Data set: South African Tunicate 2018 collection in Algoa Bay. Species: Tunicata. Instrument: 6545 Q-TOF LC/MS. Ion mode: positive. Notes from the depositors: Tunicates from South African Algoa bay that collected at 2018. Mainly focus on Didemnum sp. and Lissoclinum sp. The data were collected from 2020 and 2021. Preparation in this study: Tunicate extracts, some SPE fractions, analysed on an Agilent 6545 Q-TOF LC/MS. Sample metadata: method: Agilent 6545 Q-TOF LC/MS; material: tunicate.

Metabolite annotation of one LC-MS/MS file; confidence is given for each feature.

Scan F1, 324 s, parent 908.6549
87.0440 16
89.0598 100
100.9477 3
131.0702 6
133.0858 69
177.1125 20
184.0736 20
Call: C44H94NO17+; most likely C44H90O17 as [M+NH4]+. No structure assigned. Class: Organooxygen compounds. (p = 0.92).
Fragment ions: 184.0736 = C9H12O4+• | 177.1125 = C8H17O4+ | 133.0858 = C6H13O3+ | 131.0702 = C6H11O3+ | 89.0598 = C4H9O2+ | 87.0440 = C4H7O2+
Candidates for C44H90O17 [M+NH4]+, with the chance of each: CCCCCCCCCCCCOCCOCCOCCOCCOCCOCCOCCOCCOCCOCCOCCOCCOCCOCCOCCOCCO, p=30% | something else, p=70%

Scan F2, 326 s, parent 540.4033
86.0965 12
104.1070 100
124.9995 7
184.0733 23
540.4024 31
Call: Composition C27H59NO7P+; not identified further. Class: Glycerophospholipids. (p = 1.00).
Fragment ions: 540.4024 = C27H59NO7P+ precursor | 184.0733 = C5H15NO4P+ | 124.9995 = C2H6O4P+ | 104.1070 = C5H14NO+ | 86.0965 = C5H12N+

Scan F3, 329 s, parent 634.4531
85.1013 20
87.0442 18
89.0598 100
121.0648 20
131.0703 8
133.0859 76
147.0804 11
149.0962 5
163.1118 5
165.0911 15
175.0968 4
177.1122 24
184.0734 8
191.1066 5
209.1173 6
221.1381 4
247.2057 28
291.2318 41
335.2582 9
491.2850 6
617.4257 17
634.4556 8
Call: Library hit: Nonoxynol-9; C33H60O10; [M+NH4]+; CCCCCCCCCc1ccc(OCCOCCOCCOCCOCCOCCOCCOCCOCCO)cc1. Regioisomers cannot be ruled out by MS2. Compound class: Benzenoids / Phenol ethers.
Fragment ions: 634.4556 = C33H64NO10+ precursor | 617.4257 = C33H61O10+ loss of NH3 | 491.2850 = C24H43O10+ loss of C9H21N | 335.2582 = C21H35O3+ | 291.2318 = C19H31O2+ | 247.2057 = C17H27O+ | 221.1381 = C10H21O5+ | 209.1173 = C12H17O3+ | 191.1066 = C12H15O2+ | 177.1122 = C8H17O4+ | 175.0968 = C8H15O4+ | 165.0911 = C10H13O2+ | 163.1118 = C11H15O+ | 149.0962 = C10H13O+ | 147.0804 = C10H11O+ | 133.0859 = C6H13O3+ | 131.0703 = C6H11O3+ | 121.0648 = C8H9O+ | 89.0598 = C4H9O2+ | 87.0442 = C4H7O2+ | 85.1013 = C6H13+

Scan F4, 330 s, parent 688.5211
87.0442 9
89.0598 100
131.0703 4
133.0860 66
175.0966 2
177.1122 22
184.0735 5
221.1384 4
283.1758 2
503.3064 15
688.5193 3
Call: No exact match. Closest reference: Polidocanol, CCCCCCCCCCCCOCCOCCOCCOCCOCCOCCOCCOCCOCCO ([M+NH4]+ 600.4681), shifted by +88.0524 (+C4H8O2). That gives C34H70O12 ([M+NH4]+). The scaffold is a hypothesis.
Fragment ions: 688.5193 = C34H74NO12+ precursor | 503.3064 = C22H47O12+ loss of C12H27N | 283.1758 = C12H27O7+ | 221.1384 = C10H21O5+ | 177.1122 = C8H17O4+ | 175.0966 = C8H15O4+ | 133.0860 = C6H13O3+ | 131.0703 = C6H11O3+ | 89.0598 = C4H9O2+ | 87.0442 = C4H7O2+

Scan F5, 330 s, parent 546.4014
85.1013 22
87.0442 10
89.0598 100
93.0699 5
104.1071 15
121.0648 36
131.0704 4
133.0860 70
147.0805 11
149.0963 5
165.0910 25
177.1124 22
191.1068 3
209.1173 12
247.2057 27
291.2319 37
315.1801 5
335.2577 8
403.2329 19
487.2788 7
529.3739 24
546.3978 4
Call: Composition C29H56NO8+; not identified further. Class: Benzene and substituted derivatives. (p = 1.00).
Fragment ions: 546.3978 = C29H56NO8+ precursor | 529.3739 = C29H53O8+ loss of NH3 | 403.2329 = C20H35O8+ loss of C9H21N | 315.1801 = C16H27O6+ | 291.2319 = C19H31O2+ | 247.2057 = C17H27O+ | 209.1173 = C12H17O3+ | 165.0910 = C10H13O2+ | 149.0963 = C10H13O+ | 147.0805 = C10H11O+ | 121.0648 = C8H9O+ | 93.0699 = C7H9+ | 87.0442 = C4H7O2+ | 85.1013 = C6H13+

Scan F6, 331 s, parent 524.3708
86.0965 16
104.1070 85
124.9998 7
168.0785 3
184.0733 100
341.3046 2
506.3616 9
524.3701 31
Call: Level 3: LPC 18:0 | C26H54NO7P | [M+H]+.
Fragment ions: 524.3701 = C26H55NO7P+ precursor | 506.3616 = C26H53NO6P+ loss of H2O | 184.0733 = C5H15NO4P+ | 124.9998 = C2H6O4P+ | 104.1070 = C5H14NO+ | 86.0965 = C5H12N+

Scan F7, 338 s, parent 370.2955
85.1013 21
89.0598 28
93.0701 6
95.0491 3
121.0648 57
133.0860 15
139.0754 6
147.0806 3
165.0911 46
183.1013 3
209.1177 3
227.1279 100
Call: C21H40NO4+; most likely C21H36O4 as [M+NH4]+. No structure assigned. Class: Phenol ethers. (p = 0.99).
Fragment ions: 227.1279 = C12H19O4+ loss of C9H21N | 165.0911 = C10H13O2+ | 139.0754 = C8H11O2+ | 121.0648 = C8H9O+ | 93.0701 = C7H9+ | 85.1013 = C6H13+
Candidates for C21H36O4 [M+NH4]+, with the chance of each: CCCCCCC(C)(C)c1ccc(OCCOCCOCCO)cc1, p=29% | something else, p=71%

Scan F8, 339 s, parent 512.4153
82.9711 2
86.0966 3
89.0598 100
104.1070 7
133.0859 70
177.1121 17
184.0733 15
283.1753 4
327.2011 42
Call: C26H58NO8+; most likely C26H54O8 as [M+NH4]+. No structure assigned. Class: Organooxygen compounds. (p = 0.96).
Fragment ions: 327.2011 = C14H31O8+ loss of C12H27N | 184.0733 = C9H12O4+• | 177.1121 = C8H17O4+ | 133.0859 = C6H13O3+ | 89.0598 = C4H9O2+
Candidates for C26H54O8 [M+NH4]+, with the chance of each: Dodecylheptaglycol, CCCCCCCCCCCCOCCOCCOCCOCCOCCOCCOCCO, p=30% | CCCCCCCCCCC(C)OCCOCCOCCOCCOCCOCCOCCO (in silico), p=5% | something else, p=65%

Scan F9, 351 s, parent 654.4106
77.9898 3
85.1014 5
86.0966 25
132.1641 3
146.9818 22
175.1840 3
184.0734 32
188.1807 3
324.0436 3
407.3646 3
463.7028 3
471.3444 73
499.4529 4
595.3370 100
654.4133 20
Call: Best ion formula, uncertain: C33H62NNaO8P+.
Fragment ions: 654.4133 = C33H62NNaO8P+ precursor | 595.3370 = C30H53NaO8P+ loss of C3H9N | 146.9818 = C2H5NaO4P+ | 86.0966 = C5H12N+ | 85.1014 = C6H13+

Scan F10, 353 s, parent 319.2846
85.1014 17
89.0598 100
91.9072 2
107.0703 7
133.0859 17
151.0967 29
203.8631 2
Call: Formula C18H38O4, ion [M+H]+. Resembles Triethylene Glycol Monododecyl Ether (C(COCCOCCCCCCCCCCCC)OCCO) but not peak for peak; possibly an isomer. The spectrum does not place double bonds or branches.
Fragment ions: 151.0967 = C6H15O4+ loss of C12H24 | 107.0703 = C4H11O3+ | 85.1014 = C6H13+

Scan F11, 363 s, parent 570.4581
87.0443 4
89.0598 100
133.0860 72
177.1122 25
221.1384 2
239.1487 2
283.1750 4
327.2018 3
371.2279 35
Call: C29H64NO9+; most likely C29H60O9 as [M+NH4]+. No structure assigned. Class: Organooxygen compounds. (p = 0.96).
Fragment ions: 371.2279 = C16H35O9+ loss of C13H29N | 177.1122 = C8H17O4+ | 133.0860 = C6H13O3+ | 89.0598 = C4H9O2+ | 87.0443 = C4H7O2+
Candidates for C29H60O9 [M+NH4]+, with the chance of each: CCCCCCCCCCCC(C)OCCOCCOCCOCCOCCOCCOCCOCCO, p=26% | CCCCCCCCCCCCCOCCOCCOCCOCCOCCOCCOCCOCCO, p=14% | CCCCCCCCCCC(CC)OCCOCCOCCOCCOCCOCCOCCOCCO (in silico), p=4% | CCCCCCC(CCCCCC)OCCOCCOCCOCCOCCOCCOCCOCCO (in silico), p=3% | something else, p=53%

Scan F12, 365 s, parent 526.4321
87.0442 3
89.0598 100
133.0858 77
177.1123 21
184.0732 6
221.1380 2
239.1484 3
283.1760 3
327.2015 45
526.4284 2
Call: C27H60NO8+; most likely C27H56O8 as [M+NH4]+. No structure assigned. Class: Organooxygen compounds. (p = 0.99).
Fragment ions: 526.4284 = C27H60NO8+ precursor | 327.2015 = C14H31O8+ loss of C13H29N
Candidates for C27H56O8 [M+NH4]+, with the chance of each: CCCCCCCCCCCCCOCCOCCOCCOCCOCCOCCOCCO, p=19% | CCCCCCCCCCCC(C)OCCOCCOCCOCCOCCOCCOCCO (in silico), p=10% | something else, p=71%

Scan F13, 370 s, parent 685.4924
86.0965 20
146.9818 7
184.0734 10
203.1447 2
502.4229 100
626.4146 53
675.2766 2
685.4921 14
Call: [M+Na]+ of SM 30:1;O3, C35H71N2O7P. (p = 0.94).
Fragment ions: 685.4921 = C35H71N2NaO7P+ precursor | 626.4146 = C32H62NNaO7P+ loss of C3H9N | 502.4229 = C30H57NNaO3+ loss of C5H14NO4P | 146.9818 = C2H5NaO4P+ | 86.0965 = C5H12N+

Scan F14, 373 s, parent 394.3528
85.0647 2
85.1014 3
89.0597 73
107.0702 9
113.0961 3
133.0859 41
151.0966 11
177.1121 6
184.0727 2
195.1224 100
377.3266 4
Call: C21H48NO5+; most likely C21H44O5 as [M+NH4]+. No structure assigned. Class: Organooxygen compounds. (p = 0.98).
Fragment ions: 195.1224 = C8H19O5+ loss of C13H29N | 151.0966 = C6H15O4+ | 107.0702 = C4H11O3+
Candidates for C21H44O5 [M+NH4]+, with the chance of each: 2-[2-[2-(2-tridecoxyethoxy)ethoxy]ethoxy]ethanol, CCCCCCCCCCCCCOCCOCCOCCOCCO, p=13% | 2-[2-[2-(2-tridecan-7-yloxyethoxy)ethoxy]ethoxy]ethanol, CCCCCCC(CCCCCC)OCCOCCOCCOCCO, p=6% | CCCCCCCCCCCC(C)OCCOCCOCCOCCO (in silico), p=4% | something else, p=77%

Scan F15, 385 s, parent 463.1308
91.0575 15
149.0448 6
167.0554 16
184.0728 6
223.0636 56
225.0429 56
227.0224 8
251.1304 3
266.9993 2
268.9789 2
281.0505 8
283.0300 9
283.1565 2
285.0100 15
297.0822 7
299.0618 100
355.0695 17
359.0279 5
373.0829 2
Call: Composition C23H22F3N2O3S+; not identified further. (p = 0.92).
Fragment ions: 299.0618 = C16H9F2N2O2+ loss of C7H13FOS | 91.0575 = C4H11S+

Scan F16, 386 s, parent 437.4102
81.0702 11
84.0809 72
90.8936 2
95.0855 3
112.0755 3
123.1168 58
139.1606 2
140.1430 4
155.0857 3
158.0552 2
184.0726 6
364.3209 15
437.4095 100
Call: C27H53N2O2+; most likely C27H52N2O2 as [M+H]+. No structure assigned. (p = 0.86).
Fragment ions: 437.4095 = C27H53N2O2+ precursor | 364.3209 = C23H42NO2+ loss of C4H11N | 140.1430 = C9H18N+ | 123.1168 = C9H15+ | 84.0809 = C5H10N+ | 81.0702 = C6H9+
Candidates for C27H52N2O2 [M+H]+, with the chance of each: CCCCCCCCCCCCCCCCC(=O)C(=O)NC1CC(C)(C)NC(C)(C)C1 (in silico), p=13% | CCCCCCC(O)CC=CCCCCCCCC(=O)NC1CC(C)(C)NC(C)(C)C1 (in silico), p=7% | something else, p=80%

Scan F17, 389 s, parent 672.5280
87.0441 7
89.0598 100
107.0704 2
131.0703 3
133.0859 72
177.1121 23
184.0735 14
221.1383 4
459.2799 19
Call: C34H74NO11+; most likely C34H70O11 as [M+NH4]+. No structure assigned. Class: Organooxygen compounds. (p = 0.93).
Fragment ions: 459.2799 = C20H43O11+ | 221.1383 = C10H21O5+ | 184.0735 = C9H12O4+• | 177.1121 = C8H17O4+ | 133.0859 = C6H13O3+ | 89.0598 = C4H9O2+ | 87.0441 = C4H7O2+
Candidates for C34H70O11 [M+NH4]+, with the chance of each: CCCCCCCCCCCCCCOCCOCCOCCOCCOCCOCCOCCOCCOCCOCCO, p=28% | CCCCCCCCCCCCC(C)OCCOCCOCCOCCOCCOCCOCCOCCOCCOCCO (in silico), p=5% | something else, p=67%

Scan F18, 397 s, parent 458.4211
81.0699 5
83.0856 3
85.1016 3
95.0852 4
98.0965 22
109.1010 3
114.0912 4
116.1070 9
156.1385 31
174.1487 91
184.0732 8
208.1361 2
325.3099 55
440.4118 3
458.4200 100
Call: C27H56NO4+; most likely C27H55NO4 as [M+H]+. No structure assigned. Class: Fatty Acyls. (p = 0.93).
Fragment ions: 458.4200 = C27H56NO4+ precursor | 325.3099 = C21H41O2+ loss of C6H15NO2 | 174.1487 = C9H20NO2+ | 156.1385 = C9H18NO+ | 116.1070 = C6H14NO+ | 114.0912 = C6H12NO+ | 98.0965 = C6H12N+ | 95.0852 = C7H11+ | 81.0699 = C6H9+
Candidates for C27H55NO4 [M+H]+, with the chance of each: CCCCCCCCCCCCCCCCCC(=O)OC(C)CN(CC(C)O)CC(C)O (in silico), p=10% | something else, p=90%

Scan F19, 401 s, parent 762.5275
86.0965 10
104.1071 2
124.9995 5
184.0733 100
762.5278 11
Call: C40H77NO10P+; most likely C40H76NO10P as [M+H]+. No structure assigned. Class: Glycerophospholipids. (p = 0.98).
Fragment ions: 762.5278 = C40H77NO10P+ precursor | 184.0733 = C5H15NO4P+ | 124.9995 = C2H6O4P+ | 86.0965 = C5H12N+

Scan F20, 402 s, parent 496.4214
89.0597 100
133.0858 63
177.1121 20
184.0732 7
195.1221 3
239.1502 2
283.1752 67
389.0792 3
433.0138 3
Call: C26H58NO7+; most likely C26H54O7 as [M+NH4]+. No structure assigned. Class: Organooxygen compounds. (p = 0.92).
Fragment ions: 283.1752 = C12H27O7+
Candidates for C26H54O7 [M+NH4]+, with the chance of each: 3,6,9,12,15,18-Hexaoxadotriacontan-1-ol, CCCCCCCCCCCCCCOCCOCCOCCOCCOCCOCCO, p=30% | CCCCCCCCCCCCC(C)OCCOCCOCCOCCOCCOCCO (in silico), p=7% | something else, p=63%

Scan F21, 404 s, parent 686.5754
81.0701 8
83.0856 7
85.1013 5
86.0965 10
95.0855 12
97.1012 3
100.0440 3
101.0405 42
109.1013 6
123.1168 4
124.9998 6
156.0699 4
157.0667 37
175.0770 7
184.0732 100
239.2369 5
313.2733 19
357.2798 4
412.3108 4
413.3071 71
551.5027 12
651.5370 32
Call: Fragments are those of a diacylglycerol. Mass fits DG 16:0_24:6, C43H72O5, as [M+NH4]+. Chain lengths come from the fragments; sn-positions and double-bond positions are open.
Fragment ions: 651.5370 = C43H71O4+ loss of H2O + NH3 | 551.5027 = C35H67O4+ loss of C8H9NO | 357.2798 = C24H37O2+ | 313.2733 = C19H37O3+ | 239.2369 = C16H31O+ | 109.1013 = C8H13+ | 95.0855 = C7H11+ | 85.1013 = C6H13+ | 83.0856 = C6H11+ | 81.0701 = C6H9+

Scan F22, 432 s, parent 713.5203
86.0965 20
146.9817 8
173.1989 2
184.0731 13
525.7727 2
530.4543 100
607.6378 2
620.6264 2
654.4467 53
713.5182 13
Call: C37H75N2NaO7P+; most likely C37H75N2O7P as [M+Na]+. No structure assigned. Class: Sphingolipids. (p = 0.94).
Fragment ions: 713.5182 = C37H75N2NaO7P+ precursor | 654.4467 = C34H66NNaO7P+ loss of C3H9N | 146.9817 = C2H5NaO4P+ | 86.0965 = C5H12N+

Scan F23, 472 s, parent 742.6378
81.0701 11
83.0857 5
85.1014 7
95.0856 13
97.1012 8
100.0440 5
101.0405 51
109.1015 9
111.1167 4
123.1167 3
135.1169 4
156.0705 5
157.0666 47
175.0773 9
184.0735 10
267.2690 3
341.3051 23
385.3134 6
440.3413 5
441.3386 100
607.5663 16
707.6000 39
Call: Level 3: DG 18:0_26:6 | C47H80O5 | [M+NH4]+.
Fragment ions: 707.6000 = C47H79O4+ loss of H2O + NH3 | 607.5663 = C39H75O4+ loss of C8H9NO | 341.3051 = C21H41O3+ | 111.1167 = C8H15+ | 109.1015 = C8H13+ | 97.1012 = C7H13+ | 95.0856 = C7H11+ | 85.1014 = C6H13+ | 83.0857 = C6H11+ | 81.0701 = C6H9+

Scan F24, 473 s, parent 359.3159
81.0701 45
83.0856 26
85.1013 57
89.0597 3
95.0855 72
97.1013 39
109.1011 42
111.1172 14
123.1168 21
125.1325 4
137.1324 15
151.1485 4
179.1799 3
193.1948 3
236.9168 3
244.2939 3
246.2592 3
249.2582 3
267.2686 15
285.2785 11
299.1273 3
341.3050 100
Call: [M+H]+ of C21H42O4. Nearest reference: MG 18:0; the fit is partial. Belongs to monoacylglycerol.
Fragment ions: 341.3050 = C21H41O3+ loss of H2O | 285.2785 = C18H37O2+ loss of C3H6O2 | 267.2686 = C18H35O+ loss of C3H8O3 | 249.2582 = C18H33+ loss of C3H10O4 | 179.1799 = C13H23+ loss of C8H20O4 | 151.1485 = C11H19+ | 137.1324 = C10H17+ | 125.1325 = C9H17+ | 123.1168 = C9H15+ | 111.1172 = C8H15+ | 109.1011 = C8H13+ | 97.1013 = C7H13+ | 95.0855 = C7H11+ | 85.1013 = C6H13+ | 83.0856 = C6H11+ | 81.0701 = C6H9+

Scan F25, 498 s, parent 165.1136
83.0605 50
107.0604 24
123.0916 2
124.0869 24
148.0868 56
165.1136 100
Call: Composition C8H13N4+; not identified further. (p = 1.00).
Fragment ions: 165.1136 = C8H13N4+ precursor | 148.0868 = C8H10N3+ loss of NH3 | 124.0869 = C6H10N3+ loss of C2H3N | 123.0916 = C7H11N2+ loss of CH2N2 | 107.0604 = C6H7N2+ loss of C2H6N2 | 83.0605 = C4H7N2+ loss of C4H6N2
